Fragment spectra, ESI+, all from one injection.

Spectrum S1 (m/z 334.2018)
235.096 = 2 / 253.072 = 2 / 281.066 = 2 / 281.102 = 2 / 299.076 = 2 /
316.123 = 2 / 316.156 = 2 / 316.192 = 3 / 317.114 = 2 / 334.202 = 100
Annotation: Composition C19H28NO4+; not identified further. Confidence 0.95. Observed at 0.7 min.
Peak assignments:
- 334.202 C19H28NO4+ (precursor)
- 316.192 C19H26NO3+ (H2O lost)
- 235.096 C13H15O4+ (C6H13N lost)

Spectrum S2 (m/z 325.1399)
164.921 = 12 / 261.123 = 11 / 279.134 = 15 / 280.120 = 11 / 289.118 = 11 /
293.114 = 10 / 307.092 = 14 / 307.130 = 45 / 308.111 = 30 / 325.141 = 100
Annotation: Composition C15H21N2O6+; not identified further. Confidence 0.99. Observed at 0.7 min.
Peak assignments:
- 325.141 C15H21N2O6+ (precursor)
- 307.130 C15H19N2O5+ (H2O lost)
- 293.114 C14H17N2O5+ (CH4O lost)
- 289.118 C15H17N2O4+ (2 H2O lost)
- 279.134 C14H19N2O4+ (CH2O2 lost)

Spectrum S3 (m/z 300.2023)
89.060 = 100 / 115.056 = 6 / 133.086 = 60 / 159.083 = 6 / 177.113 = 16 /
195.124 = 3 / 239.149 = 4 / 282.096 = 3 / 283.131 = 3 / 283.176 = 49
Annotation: C12H26O7, seen as [M+NH4]+; assigned to Hexaethylene glycol, OCCOCCOCCOCCOCCOCCO. Class: Organooxygen compounds. Confidence 0.94. Observed at 0.7 min.
Peak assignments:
- 283.176 C12H27O7+ (NH3 lost)
- 239.149 C10H23O6+ (C2H7NO lost)
- 133.086 C6H13O3+ (C6H17NO4 lost)
- 89.060 C4H9O2+
Ranked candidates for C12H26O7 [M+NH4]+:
- Hexaethylene glycol, OCCOCCOCCOCCOCCOCCO (0.94)
- none of these (0.06)

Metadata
Source given for the study: Ocean Environmental Samples
Acquired on: Q Exactive
Study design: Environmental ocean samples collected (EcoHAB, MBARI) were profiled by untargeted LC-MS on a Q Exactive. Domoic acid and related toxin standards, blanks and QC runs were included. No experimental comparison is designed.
Method: Q Exactive
Data set: 220420 EcoHABMBARI0421 EnvMetabOrbi
